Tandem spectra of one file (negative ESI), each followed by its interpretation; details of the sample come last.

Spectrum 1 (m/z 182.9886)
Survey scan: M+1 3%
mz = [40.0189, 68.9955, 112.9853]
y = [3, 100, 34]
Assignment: Composition C3HF6O2-; not identified further. Estimated probability 0.92. Observed at 10.7 min. Collision energy 35.
Peaks:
  m/z 68.9955 CF3-
  m/z 112.9853 C2F3O2- loss of CHF3

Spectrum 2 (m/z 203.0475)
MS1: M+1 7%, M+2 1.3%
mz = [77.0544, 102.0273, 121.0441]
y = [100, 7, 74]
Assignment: No confident match or formula. Observed at 10.7 min. Collision energy 35.

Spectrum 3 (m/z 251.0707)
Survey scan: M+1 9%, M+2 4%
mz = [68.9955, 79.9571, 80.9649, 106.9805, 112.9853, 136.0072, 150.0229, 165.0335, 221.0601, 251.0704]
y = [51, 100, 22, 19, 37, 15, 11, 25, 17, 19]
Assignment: C8H15N2O5S-; most likely C8H16N2O5S as [M-H]-. No structure assigned. Estimated probability 0.96. Observed at 10.4 min. Collision energy 35.
Peaks:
  m/z 80.9649 HO3S-
  m/z 106.9805 C2H3O3S-
  m/z 136.0072 C3H6NO3S-
  m/z 150.0229 C4H8NO3S-
  m/z 165.0335 C4H9N2O3S- loss of C4H6O2
  m/z 221.0601 C7H13N2O4S- loss of CH2O
  m/z 251.0704 C8H15N2O5S- (precursor)

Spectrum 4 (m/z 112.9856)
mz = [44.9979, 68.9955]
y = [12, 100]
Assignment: Composition C2F3O2-; not identified further. Likely class: Carboxylic acids and derivatives. May be an in-source fragment. Estimated probability 1.00. Observed at 10.5 min. Collision energy 35.
Peaks:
  m/z 68.9955 CF3- loss of CO2

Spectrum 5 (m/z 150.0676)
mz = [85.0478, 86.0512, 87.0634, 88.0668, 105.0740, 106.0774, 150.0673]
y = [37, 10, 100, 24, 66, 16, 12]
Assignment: Unassigned. Observed at 10.9 min. Collision energy 35.

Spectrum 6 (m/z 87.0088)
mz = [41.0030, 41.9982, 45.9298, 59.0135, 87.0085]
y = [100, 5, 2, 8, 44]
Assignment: Composition C3H3O3-; not identified further. Estimated probability 1.00. Observed at 10.5 min. Collision energy 35.
Peaks:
  m/z 41.0030 C2HO- loss of CH2O2
  m/z 59.0135 C2H3O2- loss of CO
  m/z 87.0085 C3H3O3- (precursor)

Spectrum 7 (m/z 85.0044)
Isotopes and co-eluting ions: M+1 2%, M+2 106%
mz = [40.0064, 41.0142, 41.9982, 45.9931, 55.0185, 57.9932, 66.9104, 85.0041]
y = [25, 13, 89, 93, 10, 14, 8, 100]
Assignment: Composition C2HN2O2-; not identified further. Estimated probability 0.92. Observed at 10.4 min. Collision energy 35.
Peaks:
  m/z 41.9982 CNO- loss of HNCO
  m/z 57.9932 CNO2- loss of HCN
  m/z 85.0041 C2HN2O2- (precursor)

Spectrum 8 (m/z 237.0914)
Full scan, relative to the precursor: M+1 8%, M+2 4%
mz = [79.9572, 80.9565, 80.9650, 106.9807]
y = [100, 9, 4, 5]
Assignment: C8H18N2O4S, seen as [M-H]-; assigned to 4-(2-Hydroxyethyl)-1-piperazineethanesulfonic acid, O=S(=O)(O)CCN1CCN(CCO)CC1. Likely class: Diazinanes. Estimated probability 0.94. Observed at 10.9 min. Collision energy 35.
Peaks:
  m/z 80.9650 HO3S-
  m/z 106.9807 C2H3O3S-
Candidates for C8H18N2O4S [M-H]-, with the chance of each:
  4-(2-Hydroxyethyl)-1-piperazineethanesulfonic acid, O=S(=O)(O)CCN1CCN(CCO)CC1: 94%
  not listed: 6%

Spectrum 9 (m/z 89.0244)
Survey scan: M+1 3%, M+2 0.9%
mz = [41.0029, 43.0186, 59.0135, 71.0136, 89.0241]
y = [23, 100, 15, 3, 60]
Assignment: Composition C3H5O3-; not identified further. Estimated probability 1.00. Observed at 10.4 min. Collision energy 35.
Peaks:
  m/z 41.0029 C2HO- loss of CH4O2
  m/z 43.0186 C2H3O- loss of CH2O2
  m/z 59.0135 C2H3O2- loss of CH2O
  m/z 89.0241 C3H5O3- (precursor)

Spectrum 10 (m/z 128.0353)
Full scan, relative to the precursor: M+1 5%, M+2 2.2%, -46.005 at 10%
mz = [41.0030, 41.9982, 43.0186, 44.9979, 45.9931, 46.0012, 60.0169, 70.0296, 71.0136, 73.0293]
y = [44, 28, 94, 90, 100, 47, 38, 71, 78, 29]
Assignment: Composition C5H6NO3-; not identified further. Estimated probability 0.99. Observed at 10.6 min. Collision energy 35.
Peaks:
  m/z 41.0030 C2HO- loss of C3H5NO2
  m/z 41.9982 CNO- loss of C4H6O2
  m/z 43.0186 C2H3O- loss of C3H3NO2
  m/z 44.9979 CHO2- loss of C4H5NO
  m/z 70.0296 C3H4NO- loss of C2H2O2
  m/z 71.0136 C3H3O2- loss of C2H3NO
  m/z 73.0293 C3H5O2- loss of C2HNO

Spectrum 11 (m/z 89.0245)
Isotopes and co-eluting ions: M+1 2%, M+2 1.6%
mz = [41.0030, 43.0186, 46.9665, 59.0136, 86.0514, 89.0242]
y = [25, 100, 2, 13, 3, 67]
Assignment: Composition C3H5O3-; not identified further. Estimated probability 1.00. Observed at 10.9 min. Collision energy 35.
Peaks:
  m/z 41.0030 C2HO- loss of CH4O2
  m/z 43.0186 C2H3O- loss of CH2O2
  m/z 59.0136 C2H3O2- loss of CH2O
  m/z 89.0242 C3H5O3- (precursor)

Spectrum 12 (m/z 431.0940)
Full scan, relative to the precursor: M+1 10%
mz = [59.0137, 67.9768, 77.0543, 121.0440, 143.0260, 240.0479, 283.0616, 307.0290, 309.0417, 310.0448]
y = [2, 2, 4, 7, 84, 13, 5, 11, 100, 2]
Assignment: No confident match or formula. Observed at 10.7 min. Collision energy 35.

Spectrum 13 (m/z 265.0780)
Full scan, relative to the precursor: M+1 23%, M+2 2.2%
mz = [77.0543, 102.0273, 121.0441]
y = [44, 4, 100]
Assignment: Not annotated. Observed at 10.8 min. Collision energy 35.

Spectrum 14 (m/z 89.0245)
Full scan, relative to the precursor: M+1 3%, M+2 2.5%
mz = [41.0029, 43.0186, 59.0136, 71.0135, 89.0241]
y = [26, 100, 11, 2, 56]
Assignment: Composition C3H5O3-; not identified further. Estimated probability 1.00. Observed at 10.6 min. Collision energy 35.
Peaks:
  m/z 41.0029 C2HO- loss of CH4O2
  m/z 43.0186 C2H3O- loss of CH2O2
  m/z 59.0136 C2H3O2- loss of CH2O
  m/z 89.0241 C3H5O3- (precursor)

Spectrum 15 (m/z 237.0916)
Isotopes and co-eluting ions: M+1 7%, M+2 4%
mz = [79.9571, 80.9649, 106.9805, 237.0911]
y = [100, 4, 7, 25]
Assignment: C8H18N2O4S, seen as [M-H]-; assigned to 4-(2-Hydroxyethyl)-1-piperazineethanesulfonic acid, O=S(=O)(O)CCN1CCN(CCO)CC1. Estimated probability 0.94. Observed at 10.9 min. Collision energy 35.
Peaks:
  m/z 80.9649 HO3S-
  m/z 106.9805 C2H3O3S-
  m/z 237.0911 C8H17N2O4S- (precursor)
Candidates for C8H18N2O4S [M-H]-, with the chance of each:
  4-(2-Hydroxyethyl)-1-piperazineethanesulfonic acid, O=S(=O)(O)CCN1CCN(CCO)CC1: 94%
  not listed: 6%

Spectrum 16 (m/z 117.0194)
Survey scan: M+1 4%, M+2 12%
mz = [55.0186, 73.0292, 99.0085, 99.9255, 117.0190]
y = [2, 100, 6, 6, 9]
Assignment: Composition C4H5O4-; not identified further. Estimated probability 1.00. Observed at 11.0 min. Collision energy 35.
Peaks:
  m/z 73.0292 C3H5O2- loss of CO2
  m/z 99.0085 C4H3O3- loss of H2O
  m/z 117.0190 C4H5O4- (precursor)

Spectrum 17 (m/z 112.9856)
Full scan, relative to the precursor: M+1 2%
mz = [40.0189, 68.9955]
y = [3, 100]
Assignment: Composition C2F3O2-; not identified further. Likely class: Carboxylic acids and derivatives. May be an in-source fragment. Estimated probability 1.00. Observed at 10.7 min. Collision energy 35.
Peaks:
  m/z 68.9955 CF3- loss of CO2

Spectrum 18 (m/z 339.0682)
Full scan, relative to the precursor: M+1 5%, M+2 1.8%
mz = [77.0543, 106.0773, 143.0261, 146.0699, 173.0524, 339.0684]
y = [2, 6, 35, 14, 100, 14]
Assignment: Unassigned. Observed at 10.9 min. Collision energy 35.

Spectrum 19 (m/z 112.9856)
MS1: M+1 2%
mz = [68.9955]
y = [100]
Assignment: Composition C2F3O2-; not identified further. Likely class: Carboxylic acids and derivatives. May be an in-source fragment. Estimated probability 1.00. Observed at 10.6 min. Collision energy 35.
Peaks:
  m/z 68.9955 CF3- loss of CO2

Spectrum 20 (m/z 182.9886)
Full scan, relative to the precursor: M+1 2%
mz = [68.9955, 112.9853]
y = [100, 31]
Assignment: Composition C3HF6O2-; not identified further. Estimated probability 0.96. Observed at 10.4 min. Collision energy 35.
Peaks:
  m/z 68.9955 CF3-
  m/z 112.9853 C2F3O2- loss of CHF3

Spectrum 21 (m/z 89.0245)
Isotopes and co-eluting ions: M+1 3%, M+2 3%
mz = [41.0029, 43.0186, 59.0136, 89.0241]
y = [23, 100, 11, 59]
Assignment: Composition C3H5O3-; not identified further. Estimated probability 1.00. Observed at 11.0 min. Collision energy 35.
Peaks:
  m/z 41.0029 C2HO- loss of CH4O2
  m/z 43.0186 C2H3O- loss of CH2O2
  m/z 59.0136 C2H3O2- loss of CH2O
  m/z 89.0241 C3H5O3- (precursor)

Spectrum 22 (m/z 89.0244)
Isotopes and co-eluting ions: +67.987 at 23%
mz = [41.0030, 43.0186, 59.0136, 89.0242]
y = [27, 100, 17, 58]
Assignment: Composition C3H5O3-; not identified further. Estimated probability 1.00. Observed at 10.5 min. Collision energy 35.
Peaks:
  m/z 41.0030 C2HO- loss of CH4O2
  m/z 43.0186 C2H3O- loss of CH2O2
  m/z 59.0136 C2H3O2- loss of CH2O
  m/z 89.0242 C3H5O3- (precursor)

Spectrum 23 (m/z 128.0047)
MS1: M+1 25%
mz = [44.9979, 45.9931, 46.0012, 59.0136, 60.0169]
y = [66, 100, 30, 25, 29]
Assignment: No confident match or formula. Observed at 10.5 min. Collision energy 35.

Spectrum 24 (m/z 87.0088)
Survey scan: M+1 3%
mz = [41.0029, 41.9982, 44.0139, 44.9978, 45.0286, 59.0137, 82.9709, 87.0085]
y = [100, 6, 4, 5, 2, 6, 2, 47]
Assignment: Composition C3H3O3-; not identified further. Estimated probability 1.00. Observed at 10.6 min. Collision energy 35.
Peaks:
  m/z 41.0029 C2HO- loss of CH2O2
  m/z 44.9978 CHO2- loss of C2H2O
  m/z 59.0137 C2H3O2- loss of CO
  m/z 87.0085 C3H3O3- (precursor)

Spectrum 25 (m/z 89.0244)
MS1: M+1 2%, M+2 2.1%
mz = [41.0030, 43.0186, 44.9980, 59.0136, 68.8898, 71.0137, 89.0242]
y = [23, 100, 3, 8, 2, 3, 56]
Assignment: Composition C3H5O3-; not identified further. Estimated probability 1.00. Observed at 10.7 min. Collision energy 35.
Peaks:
  m/z 41.0030 C2HO- loss of CH4O2
  m/z 43.0186 C2H3O- loss of CH2O2
  m/z 59.0136 C2H3O2- loss of CH2O
  m/z 89.0242 C3H5O3- (precursor)

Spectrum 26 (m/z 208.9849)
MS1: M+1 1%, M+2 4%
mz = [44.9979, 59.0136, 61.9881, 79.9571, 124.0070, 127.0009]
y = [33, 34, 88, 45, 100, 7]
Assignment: Unknown. Observed at 10.6 min. Collision energy 35.

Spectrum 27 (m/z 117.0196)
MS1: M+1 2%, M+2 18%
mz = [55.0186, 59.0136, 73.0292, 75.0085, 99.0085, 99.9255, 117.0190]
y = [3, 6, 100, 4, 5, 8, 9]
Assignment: Composition C4H5O4-; not identified further. Estimated probability 1.00. Observed at 10.7 min. Collision energy 35.
Peaks:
  m/z 59.0136 C2H3O2- loss of C2H2O2
  m/z 73.0292 C3H5O2- loss of CO2
  m/z 99.0085 C4H3O3- loss of H2O
  m/z 117.0190 C4H5O4- (precursor)

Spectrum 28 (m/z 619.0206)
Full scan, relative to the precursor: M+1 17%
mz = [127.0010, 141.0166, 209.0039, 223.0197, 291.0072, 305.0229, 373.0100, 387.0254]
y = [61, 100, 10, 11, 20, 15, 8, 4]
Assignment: No annotation. Observed at 10.5 min. Collision energy 35.

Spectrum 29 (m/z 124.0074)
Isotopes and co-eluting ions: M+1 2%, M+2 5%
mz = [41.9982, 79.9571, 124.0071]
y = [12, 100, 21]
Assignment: C2H7NO3S, seen as [M-H]-; assigned to Taurine, NCCS(=O)(=O)O. Estimated probability 0.93. Observed at 10.5 min. Collision energy 35.
Peaks:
  m/z 41.9982 CNO- loss of CH6O2S
  m/z 124.0071 C2H6NO3S- (precursor)
Candidates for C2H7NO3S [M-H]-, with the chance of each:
  Taurine, NCCS(=O)(=O)O: 93%
  not listed: 7%

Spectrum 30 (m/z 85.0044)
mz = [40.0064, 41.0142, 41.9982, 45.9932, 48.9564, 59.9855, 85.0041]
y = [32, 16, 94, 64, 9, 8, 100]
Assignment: Composition C2HN2O2-; not identified further. Estimated probability 0.92. Observed at 10.6 min. Collision energy 35.
Peaks:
  m/z 41.9982 CNO- loss of HNCO
  m/z 85.0041 C2HN2O2- (precursor)

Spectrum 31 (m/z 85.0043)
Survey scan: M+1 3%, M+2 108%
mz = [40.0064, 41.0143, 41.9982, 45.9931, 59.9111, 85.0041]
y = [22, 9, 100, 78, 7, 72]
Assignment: Composition C2HN2O2-; not identified further. Estimated probability 0.92. Observed at 10.8 min. Collision energy 35.
Peaks:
  m/z 41.9982 CNO- loss of HNCO
  m/z 85.0041 C2HN2O2- (precursor)

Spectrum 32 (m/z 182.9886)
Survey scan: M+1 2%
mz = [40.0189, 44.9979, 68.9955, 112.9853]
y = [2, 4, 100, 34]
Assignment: Composition C3HF6O2-; not identified further. Estimated probability 0.92. Observed at 10.6 min. Collision energy 35.
Peaks:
  m/z 44.9979 CHO2-
  m/z 68.9955 CF3-
  m/z 112.9853 C2F3O2- loss of CHF3

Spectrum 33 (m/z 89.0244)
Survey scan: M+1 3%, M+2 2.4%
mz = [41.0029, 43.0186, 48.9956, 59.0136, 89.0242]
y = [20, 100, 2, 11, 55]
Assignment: Composition C3H5O3-; not identified further. Estimated probability 1.00. Observed at 10.8 min. Collision energy 35.
Peaks:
  m/z 41.0029 C2HO- loss of CH4O2
  m/z 43.0186 C2H3O- loss of CH2O2
  m/z 59.0136 C2H3O2- loss of CH2O
  m/z 89.0242 C3H5O3- (precursor)

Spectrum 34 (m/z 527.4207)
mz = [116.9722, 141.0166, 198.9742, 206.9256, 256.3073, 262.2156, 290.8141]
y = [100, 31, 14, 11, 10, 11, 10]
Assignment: Unassigned. Observed at 10.5 min. Collision energy 35.

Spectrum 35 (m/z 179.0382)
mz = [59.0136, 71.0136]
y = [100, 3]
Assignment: C6H11O4S-; most likely C6H12O4S as [M-H]-. No structure assigned. Estimated probability 0.90. Observed at 10.5 min. Collision energy 35.
Peaks:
  m/z 59.0136 C2H3O2-

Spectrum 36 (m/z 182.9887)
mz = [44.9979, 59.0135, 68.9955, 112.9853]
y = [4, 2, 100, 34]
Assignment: Composition C3HF6O2-; not identified further. Estimated probability 0.99. Observed at 10.5 min. Collision energy 35.
Peaks:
  m/z 68.9955 CF3-
  m/z 112.9853 C2F3O2- loss of CHF3

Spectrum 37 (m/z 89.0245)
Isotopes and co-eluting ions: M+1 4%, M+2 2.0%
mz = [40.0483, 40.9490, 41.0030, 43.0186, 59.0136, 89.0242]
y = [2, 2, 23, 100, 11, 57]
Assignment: Composition C3H5O3-; not identified further. Estimated probability 1.00. Observed at 10.7 min. Collision energy 35.
Peaks:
  m/z 41.0030 C2HO- loss of CH4O2
  m/z 43.0186 C2H3O- loss of CH2O2
  m/z 59.0136 C2H3O2- loss of CH2O
  m/z 89.0242 C3H5O3- (precursor)

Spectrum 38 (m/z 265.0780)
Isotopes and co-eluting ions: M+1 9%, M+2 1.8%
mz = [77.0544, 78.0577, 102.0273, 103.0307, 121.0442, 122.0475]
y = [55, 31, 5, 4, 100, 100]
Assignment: No annotation. Observed at 10.7 min. Collision energy 35.

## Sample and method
Species: Homo sapiens
MS platform: Thermo Orbitrap Fusion Lumos Tribrid
Preparation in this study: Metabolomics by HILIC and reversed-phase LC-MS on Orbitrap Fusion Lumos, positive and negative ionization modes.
Method: HILIC negative mode
Material: CAR-T cells
Health: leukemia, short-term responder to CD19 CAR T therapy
Treatment: untreated control
Sample metadata: outcome: Short term responders
Project: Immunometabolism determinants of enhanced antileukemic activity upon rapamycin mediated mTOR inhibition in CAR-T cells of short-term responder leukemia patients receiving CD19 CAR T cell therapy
